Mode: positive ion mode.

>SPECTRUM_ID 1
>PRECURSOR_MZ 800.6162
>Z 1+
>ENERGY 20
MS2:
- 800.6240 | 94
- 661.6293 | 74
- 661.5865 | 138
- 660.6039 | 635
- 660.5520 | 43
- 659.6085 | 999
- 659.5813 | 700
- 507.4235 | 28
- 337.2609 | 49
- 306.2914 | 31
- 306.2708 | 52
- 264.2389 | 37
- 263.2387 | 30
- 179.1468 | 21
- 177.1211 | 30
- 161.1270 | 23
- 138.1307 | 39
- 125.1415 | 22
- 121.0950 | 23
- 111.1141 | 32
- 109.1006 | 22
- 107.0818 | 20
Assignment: Composition C45H87NO8P+; not identified further. Likely class: Glycerophospholipids. Eluted at 332 s.
Annotated peaks: 800.6240 = C45H87NO8P+ precursor; 661.5865 = C39H82O5P+; 660.6039 = C39H83NO4P+; 660.5520 = C41H74NO5+; 659.6085 = C40H84O4P+

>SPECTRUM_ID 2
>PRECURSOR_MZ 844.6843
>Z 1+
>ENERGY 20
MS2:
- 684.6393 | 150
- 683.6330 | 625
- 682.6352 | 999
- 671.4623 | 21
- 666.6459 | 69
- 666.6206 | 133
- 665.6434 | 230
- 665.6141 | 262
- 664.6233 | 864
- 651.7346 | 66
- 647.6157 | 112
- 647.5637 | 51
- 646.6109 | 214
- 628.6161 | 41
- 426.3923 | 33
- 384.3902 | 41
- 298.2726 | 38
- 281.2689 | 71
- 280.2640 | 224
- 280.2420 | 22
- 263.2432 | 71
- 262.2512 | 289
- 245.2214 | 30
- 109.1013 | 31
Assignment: Ion C48H94NO10+, likely [M+H]+ of C48H93NO10; structure open. Likely class: Sphingolipids. Eluted at 317 s.
Annotated peaks: 683.6330 = C46H83O3+; 682.6352 = C42H84NO5+; 666.6206 = C45H80NO2+; 665.6434 = C43H85O4+; 665.6141 = C42H81O5+; 664.6233 = C42H82NO4+; 647.6157 = C46H79O+; 646.6109 = C42H80NO3+; 280.2640 = C18H34NO+; 262.2512 = C18H32N+

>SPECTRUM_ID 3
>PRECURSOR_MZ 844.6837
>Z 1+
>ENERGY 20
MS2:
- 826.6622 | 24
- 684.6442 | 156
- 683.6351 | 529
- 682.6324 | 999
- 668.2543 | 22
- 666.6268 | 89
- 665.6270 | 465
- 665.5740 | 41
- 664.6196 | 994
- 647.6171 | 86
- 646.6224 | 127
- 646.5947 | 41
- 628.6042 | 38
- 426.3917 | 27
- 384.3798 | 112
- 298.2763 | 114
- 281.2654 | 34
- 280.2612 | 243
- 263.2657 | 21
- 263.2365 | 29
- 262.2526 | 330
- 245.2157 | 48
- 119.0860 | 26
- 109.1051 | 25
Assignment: Ion C48H94NO10+, likely [M+H]+ of C48H93NO10; structure open. Likely class: Sphingolipids. Eluted at 316 s.
Annotated peaks: 684.6442 = C42H86NO5+; 683.6351 = C46H83O3+; 682.6324 = C42H84NO5+; 665.6270 = C46H81O2+; 665.5740 = C41H77O6+; 664.6196 = C42H82NO4+; 647.6171 = C46H79O+; 646.6224 = C46H80N+; 646.5947 = C38H80NO6+; 384.3798 = C24H50NO2+; 298.2763 = C18H36NO2+; 280.2612 = C18H34NO+; 262.2526 = C18H32N+

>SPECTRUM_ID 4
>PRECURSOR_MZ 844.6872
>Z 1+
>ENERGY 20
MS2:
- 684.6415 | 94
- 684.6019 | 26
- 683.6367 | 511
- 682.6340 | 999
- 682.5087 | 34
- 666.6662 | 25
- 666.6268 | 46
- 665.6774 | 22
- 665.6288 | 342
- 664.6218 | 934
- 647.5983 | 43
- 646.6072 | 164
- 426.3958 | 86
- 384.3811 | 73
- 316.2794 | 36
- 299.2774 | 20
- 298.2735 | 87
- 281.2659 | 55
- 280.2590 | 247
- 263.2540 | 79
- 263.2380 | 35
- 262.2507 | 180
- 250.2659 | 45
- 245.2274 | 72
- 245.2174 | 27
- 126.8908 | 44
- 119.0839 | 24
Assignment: Ion C48H94NO10+, likely [M+H]+ of C48H93NO10; structure open. Likely class: Sphingolipids. Eluted at 318 s.
Annotated peaks: 683.6367 = C46H83O3+; 682.6340 = C42H84NO5+; 665.6288 = C46H81O2+; 664.6218 = C42H82NO4+; 647.5983 = C42H79O4+; 646.6072 = C42H80NO3+; 426.3958 = C26H52NO3+; 384.3811 = C24H50NO2+; 298.2735 = C18H36NO2+; 262.2507 = C18H32N+; 245.2274 = C18H29+

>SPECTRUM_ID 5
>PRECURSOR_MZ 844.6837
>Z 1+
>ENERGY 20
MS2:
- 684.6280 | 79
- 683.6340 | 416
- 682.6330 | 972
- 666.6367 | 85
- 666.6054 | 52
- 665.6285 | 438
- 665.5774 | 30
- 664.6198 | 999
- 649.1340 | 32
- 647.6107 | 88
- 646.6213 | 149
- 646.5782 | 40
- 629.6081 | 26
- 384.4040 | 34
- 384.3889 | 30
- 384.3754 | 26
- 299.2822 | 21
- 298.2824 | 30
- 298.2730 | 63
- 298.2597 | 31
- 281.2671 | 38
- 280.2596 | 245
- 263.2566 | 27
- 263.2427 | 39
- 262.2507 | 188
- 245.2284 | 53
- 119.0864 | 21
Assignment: Ion C48H94NO10+, likely [M+H]+ of C48H93NO10; structure open. Likely class: Sphingolipids. Eluted at 316 s.
Annotated peaks: 684.6280 = C45H82NO3+; 682.6330 = C42H84NO5+; 666.6367 = C42H84NO4+; 666.6054 = C41H80NO5+; 665.6285 = C46H81O2+; 664.6198 = C42H82NO4+; 647.6107 = C46H79O+; 646.6213 = C46H80N+; 298.2730 = C18H36NO2+; 262.2507 = C18H32N+; 245.2284 = C18H29+

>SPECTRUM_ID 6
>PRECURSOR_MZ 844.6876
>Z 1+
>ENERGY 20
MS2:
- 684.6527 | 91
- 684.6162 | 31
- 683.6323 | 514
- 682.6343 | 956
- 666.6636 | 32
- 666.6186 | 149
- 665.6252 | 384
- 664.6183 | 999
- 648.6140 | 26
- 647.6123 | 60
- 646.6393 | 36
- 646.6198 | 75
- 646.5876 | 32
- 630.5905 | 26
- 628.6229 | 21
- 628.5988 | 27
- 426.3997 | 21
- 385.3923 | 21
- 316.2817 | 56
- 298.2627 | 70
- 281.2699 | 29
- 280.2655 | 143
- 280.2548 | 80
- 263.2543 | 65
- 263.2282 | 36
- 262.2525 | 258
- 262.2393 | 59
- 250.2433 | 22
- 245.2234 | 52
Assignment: Ion C48H94NO10+, likely [M+H]+ of C48H93NO10; structure open. Likely class: Sphingolipids. Eluted at 316 s.
Annotated peaks: 684.6527 = C42H86NO5+; 683.6323 = C46H83O3+; 682.6343 = C42H84NO5+; 666.6186 = C45H80NO2+; 665.6252 = C46H81O2+; 664.6183 = C42H82NO4+; 647.6123 = C46H79O+; 646.6198 = C42H80NO3+; 316.2817 = C18H38NO3+; 280.2655 = C18H34NO+; 262.2525 = C18H32N+; 262.2393 = C14H32NO3+

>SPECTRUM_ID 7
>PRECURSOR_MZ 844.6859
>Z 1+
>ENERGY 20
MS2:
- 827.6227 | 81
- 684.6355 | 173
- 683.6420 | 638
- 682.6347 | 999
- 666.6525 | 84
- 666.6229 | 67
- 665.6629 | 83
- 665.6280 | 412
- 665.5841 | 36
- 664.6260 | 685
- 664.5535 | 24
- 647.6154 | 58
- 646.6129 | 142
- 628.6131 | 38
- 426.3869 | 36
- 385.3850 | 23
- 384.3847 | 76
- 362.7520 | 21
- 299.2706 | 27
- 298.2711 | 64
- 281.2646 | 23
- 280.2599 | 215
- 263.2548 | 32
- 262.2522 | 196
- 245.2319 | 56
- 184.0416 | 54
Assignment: Ion C48H94NO10+, likely [M+H]+ of C48H93NO10; structure open. Likely class: Sphingolipids. Eluted at 318 s.
Annotated peaks: 684.6355 = C45H82NO3+; 682.6347 = C42H84NO5+; 666.6525 = C46H84NO+; 666.6229 = C45H80NO2+; 665.6629 = C47H85O+; 665.6280 = C46H81O2+; 664.6260 = C42H82NO4+; 646.6129 = C42H80NO3+; 384.3847 = C24H50NO2+; 298.2711 = C18H36NO2+; 262.2522 = C18H32N+

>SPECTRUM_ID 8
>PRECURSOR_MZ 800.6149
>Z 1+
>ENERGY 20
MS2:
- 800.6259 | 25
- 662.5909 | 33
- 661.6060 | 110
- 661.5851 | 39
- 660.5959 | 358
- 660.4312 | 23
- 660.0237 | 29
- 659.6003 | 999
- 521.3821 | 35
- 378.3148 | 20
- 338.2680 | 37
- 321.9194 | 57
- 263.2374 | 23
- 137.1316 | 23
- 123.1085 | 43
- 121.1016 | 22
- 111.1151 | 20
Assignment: Level 3: PE 40:2 | C45H86NO8P | [M+H]+. Sum composition; the individual chains are not resolved. Eluted at 332 s.
Annotated peaks: 800.6259 = C45H87NO8P+ precursor; 660.5959 = C42H78NO4+; 659.6003 = C43H79O4+

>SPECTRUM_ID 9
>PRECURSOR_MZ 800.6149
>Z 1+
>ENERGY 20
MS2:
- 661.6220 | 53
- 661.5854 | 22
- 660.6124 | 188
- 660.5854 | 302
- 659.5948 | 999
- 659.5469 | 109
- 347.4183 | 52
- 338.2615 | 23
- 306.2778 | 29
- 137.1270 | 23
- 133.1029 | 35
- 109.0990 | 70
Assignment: phosphatidylethanolamine; PE 40:2; C45H86NO8P; [M+H]+. Sum composition; the individual chains are not resolved. Eluted at 331 s.
Annotated peaks: 659.5948 = C43H79O4+

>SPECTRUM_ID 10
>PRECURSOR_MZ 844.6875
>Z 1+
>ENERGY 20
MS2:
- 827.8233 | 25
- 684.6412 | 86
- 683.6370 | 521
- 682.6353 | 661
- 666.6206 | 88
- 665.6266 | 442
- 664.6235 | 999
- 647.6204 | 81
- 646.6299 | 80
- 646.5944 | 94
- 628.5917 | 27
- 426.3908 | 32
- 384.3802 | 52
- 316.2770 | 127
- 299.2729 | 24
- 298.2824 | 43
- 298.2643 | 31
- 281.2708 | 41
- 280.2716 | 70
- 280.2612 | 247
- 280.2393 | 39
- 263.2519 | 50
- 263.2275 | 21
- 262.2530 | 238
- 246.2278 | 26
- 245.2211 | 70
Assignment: Ion C48H94NO10+, likely [M+H]+ of C48H93NO10; structure open. Likely class: Sphingolipids. Eluted at 315 s.
Annotated peaks: 683.6370 = C46H83O3+; 682.6353 = C42H84NO5+; 666.6206 = C45H80NO2+; 664.6235 = C42H82NO4+; 646.6299 = C46H80N+; 646.5944 = C38H80NO6+; 384.3802 = C24H50NO2+; 280.2612 = C18H34NO+; 262.2530 = C18H32N+

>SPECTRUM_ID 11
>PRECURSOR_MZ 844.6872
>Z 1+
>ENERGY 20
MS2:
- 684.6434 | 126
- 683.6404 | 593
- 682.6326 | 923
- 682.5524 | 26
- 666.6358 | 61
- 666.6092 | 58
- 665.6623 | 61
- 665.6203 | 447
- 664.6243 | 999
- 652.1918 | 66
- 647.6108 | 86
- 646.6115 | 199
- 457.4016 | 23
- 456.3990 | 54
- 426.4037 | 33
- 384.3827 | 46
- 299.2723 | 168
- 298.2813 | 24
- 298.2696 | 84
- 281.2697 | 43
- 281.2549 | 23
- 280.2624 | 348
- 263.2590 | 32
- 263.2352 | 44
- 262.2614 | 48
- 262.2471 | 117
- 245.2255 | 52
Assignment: Ion C48H94NO10+, likely [M+H]+ of C48H93NO10; structure open. Likely class: Sphingolipids. Eluted at 318 s.
Annotated peaks: 682.6326 = C42H84NO5+; 666.6358 = C42H84NO4+; 666.6092 = C41H80NO5+; 665.6623 = C47H85O+; 665.6203 = C46H81O2+; 664.6243 = C42H82NO4+; 647.6108 = C46H79O+; 646.6115 = C42H80NO3+; 384.3827 = C24H50NO2+; 299.2723 = C22H35+; 280.2624 = C18H34NO+; 263.2352 = C18H31O+; 245.2255 = C18H29+

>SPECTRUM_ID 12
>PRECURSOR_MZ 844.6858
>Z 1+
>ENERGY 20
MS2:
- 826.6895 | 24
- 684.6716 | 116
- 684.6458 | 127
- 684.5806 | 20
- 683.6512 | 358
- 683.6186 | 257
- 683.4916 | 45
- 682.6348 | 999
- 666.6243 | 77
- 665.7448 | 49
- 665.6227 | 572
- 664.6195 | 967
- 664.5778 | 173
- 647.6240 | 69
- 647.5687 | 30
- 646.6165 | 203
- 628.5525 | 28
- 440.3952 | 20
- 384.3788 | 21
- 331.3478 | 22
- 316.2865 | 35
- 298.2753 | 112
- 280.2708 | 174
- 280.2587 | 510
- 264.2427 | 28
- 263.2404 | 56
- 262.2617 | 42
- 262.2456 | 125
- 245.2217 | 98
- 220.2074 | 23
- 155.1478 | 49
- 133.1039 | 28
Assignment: Ion C48H94NO10+, likely [M+H]+ of C48H93NO10; structure open. Likely class: Sphingolipids. Eluted at 319 s.
Annotated peaks: 684.6716 = C46H86NO2+; 684.6458 = C42H86NO5+; 683.6512 = C43H87O5+; 683.6186 = C42H83O6+; 682.6348 = C42H84NO5+; 665.6227 = C46H81O2+; 664.6195 = C42H82NO4+; 646.6165 = C42H80NO3+; 298.2753 = C18H36NO2+

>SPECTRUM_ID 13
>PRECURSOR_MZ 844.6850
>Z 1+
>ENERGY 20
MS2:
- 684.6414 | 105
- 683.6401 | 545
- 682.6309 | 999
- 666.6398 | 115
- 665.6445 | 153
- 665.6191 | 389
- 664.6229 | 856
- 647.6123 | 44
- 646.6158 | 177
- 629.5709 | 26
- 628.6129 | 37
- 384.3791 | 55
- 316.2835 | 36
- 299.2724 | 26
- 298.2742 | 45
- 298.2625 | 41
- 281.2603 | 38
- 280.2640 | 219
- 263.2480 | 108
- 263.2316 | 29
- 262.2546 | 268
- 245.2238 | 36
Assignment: Ion C48H94NO10+, likely [M+H]+ of C48H93NO10; structure open. Likely class: Sphingolipids. Eluted at 317 s.
Annotated peaks: 683.6401 = C46H83O3+; 682.6309 = C42H84NO5+; 666.6398 = C42H84NO4+; 665.6445 = C43H85O4+; 665.6191 = C46H81O2+; 664.6229 = C42H82NO4+; 647.6123 = C46H79O+; 646.6158 = C42H80NO3+; 384.3791 = C24H50NO2+; 298.2742 = C18H36NO2+; 280.2640 = C18H34NO+; 262.2546 = C18H32N+

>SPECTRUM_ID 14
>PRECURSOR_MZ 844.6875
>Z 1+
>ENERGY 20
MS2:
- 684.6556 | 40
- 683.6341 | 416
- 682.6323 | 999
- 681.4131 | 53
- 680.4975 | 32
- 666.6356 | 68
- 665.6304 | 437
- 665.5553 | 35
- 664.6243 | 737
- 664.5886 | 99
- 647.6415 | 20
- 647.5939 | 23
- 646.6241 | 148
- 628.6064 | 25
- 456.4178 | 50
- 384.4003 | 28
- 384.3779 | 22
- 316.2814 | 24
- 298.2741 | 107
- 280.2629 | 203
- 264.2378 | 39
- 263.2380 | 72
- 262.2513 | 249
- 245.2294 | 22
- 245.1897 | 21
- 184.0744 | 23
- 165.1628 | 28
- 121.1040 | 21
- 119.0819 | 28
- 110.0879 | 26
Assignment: Ion C48H94NO10+, likely [M+H]+ of C48H93NO10; structure open. Likely class: Sphingolipids. Eluted at 315 s.
Annotated peaks: 684.6556 = C42H86NO5+; 682.6323 = C42H84NO5+; 664.6243 = C42H82NO4+; 664.5886 = C41H78NO5+; 646.6241 = C46H80N+; 456.4178 = C31H54NO+; 298.2741 = C18H36NO2+; 280.2629 = C18H34NO+; 263.2380 = C18H31O+; 262.2513 = C18H32N+

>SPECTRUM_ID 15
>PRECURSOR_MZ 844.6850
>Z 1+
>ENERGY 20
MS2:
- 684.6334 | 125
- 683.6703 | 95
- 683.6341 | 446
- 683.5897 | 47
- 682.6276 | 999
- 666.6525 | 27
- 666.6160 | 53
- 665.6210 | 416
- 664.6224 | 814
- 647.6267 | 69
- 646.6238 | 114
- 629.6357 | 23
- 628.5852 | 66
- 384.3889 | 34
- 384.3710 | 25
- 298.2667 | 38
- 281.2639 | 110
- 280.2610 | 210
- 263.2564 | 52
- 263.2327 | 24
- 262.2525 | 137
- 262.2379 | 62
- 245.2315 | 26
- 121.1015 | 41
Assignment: Ion C48H94NO10+, likely [M+H]+ of C48H93NO10; structure open. Likely class: Sphingolipids. Eluted at 317 s.
Annotated peaks: 684.6334 = C45H82NO3+; 683.6703 = C47H87O2+; 683.6341 = C46H83O3+; 666.6160 = C45H80NO2+; 665.6210 = C46H81O2+; 664.6224 = C42H82NO4+; 647.6267 = C43H83O3+; 646.6238 = C46H80N+; 628.5852 = C38H78NO5+; 280.2610 = C18H34NO+; 262.2525 = C18H32N+; 262.2379 = C14H32NO3+; 121.1015 = C9H13+

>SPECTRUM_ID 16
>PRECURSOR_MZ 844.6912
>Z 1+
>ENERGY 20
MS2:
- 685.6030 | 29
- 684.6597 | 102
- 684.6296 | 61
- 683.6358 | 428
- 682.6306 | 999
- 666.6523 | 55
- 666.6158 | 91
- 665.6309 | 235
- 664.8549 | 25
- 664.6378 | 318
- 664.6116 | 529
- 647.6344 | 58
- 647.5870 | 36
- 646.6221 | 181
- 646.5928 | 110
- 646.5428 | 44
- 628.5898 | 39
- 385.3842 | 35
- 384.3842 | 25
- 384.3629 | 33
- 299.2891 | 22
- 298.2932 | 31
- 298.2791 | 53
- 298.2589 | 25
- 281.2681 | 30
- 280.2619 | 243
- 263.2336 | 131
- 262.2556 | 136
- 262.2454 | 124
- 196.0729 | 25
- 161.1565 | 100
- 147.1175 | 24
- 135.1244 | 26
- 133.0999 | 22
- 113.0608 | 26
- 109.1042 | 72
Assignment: Ion C48H94NO10+, likely [M+H]+ of C48H93NO10; structure open. Eluted at 320 s.
Annotated peaks: 684.6597 = C46H86NO2+; 684.6296 = C45H82NO3+; 682.6306 = C42H84NO5+; 666.6523 = C46H84NO+; 666.6158 = C45H80NO2+; 664.6378 = C46H82NO+; 647.6344 = C43H83O3+; 646.6221 = C46H80N+; 646.5928 = C38H80NO6+; 280.2619 = C18H34NO+; 262.2556 = C18H32N+

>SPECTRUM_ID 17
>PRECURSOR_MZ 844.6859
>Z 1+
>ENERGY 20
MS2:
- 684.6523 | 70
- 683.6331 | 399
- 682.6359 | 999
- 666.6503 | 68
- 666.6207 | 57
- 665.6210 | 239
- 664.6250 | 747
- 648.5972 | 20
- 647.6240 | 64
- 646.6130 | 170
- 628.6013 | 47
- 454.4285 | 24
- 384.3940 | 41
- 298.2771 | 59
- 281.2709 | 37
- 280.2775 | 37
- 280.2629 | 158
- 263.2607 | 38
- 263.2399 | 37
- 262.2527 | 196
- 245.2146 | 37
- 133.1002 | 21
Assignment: Ion C48H94NO10+, likely [M+H]+ of C48H93NO10; structure open. Likely class: Sphingolipids. Eluted at 318 s.
Annotated peaks: 684.6523 = C42H86NO5+; 683.6331 = C46H83O3+; 682.6359 = C42H84NO5+; 666.6503 = C46H84NO+; 666.6207 = C45H80NO2+; 665.6210 = C46H81O2+; 664.6250 = C42H82NO4+; 646.6130 = C42H80NO3+; 298.2771 = C18H36NO2+; 280.2629 = C18H34NO+; 262.2527 = C18H32N+

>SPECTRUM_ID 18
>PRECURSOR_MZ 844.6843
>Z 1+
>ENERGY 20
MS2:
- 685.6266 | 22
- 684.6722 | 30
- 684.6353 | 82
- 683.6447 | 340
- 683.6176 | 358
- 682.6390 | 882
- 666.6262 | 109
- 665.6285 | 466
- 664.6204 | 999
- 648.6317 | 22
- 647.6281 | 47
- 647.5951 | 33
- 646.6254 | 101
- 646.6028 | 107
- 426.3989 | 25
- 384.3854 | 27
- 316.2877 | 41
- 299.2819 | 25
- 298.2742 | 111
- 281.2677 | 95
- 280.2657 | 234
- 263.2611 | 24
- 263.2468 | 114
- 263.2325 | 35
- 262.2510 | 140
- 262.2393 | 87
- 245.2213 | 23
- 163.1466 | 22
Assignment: Ion C48H94NO10+, likely [M+H]+ of C48H93NO10; structure open. Likely class: Sphingolipids. Eluted at 317 s.
Annotated peaks: 684.6353 = C45H82NO3+; 683.6176 = C42H83O6+; 682.6390 = C42H84NO5+; 665.6285 = C46H81O2+; 664.6204 = C42H82NO4+; 646.6254 = C46H80N+; 646.6028 = C38H80NO6+; 316.2877 = C18H38NO3+; 298.2742 = C18H36NO2+; 280.2657 = C18H34NO+; 262.2510 = C18H32N+; 262.2393 = C14H32NO3+

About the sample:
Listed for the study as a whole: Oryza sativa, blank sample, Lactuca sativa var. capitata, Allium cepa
Mass spectrometer: Waters Xevo G2 Q-Tof
Sample: organism: Fragaria x ananassa; tissue: fruit
Dataset: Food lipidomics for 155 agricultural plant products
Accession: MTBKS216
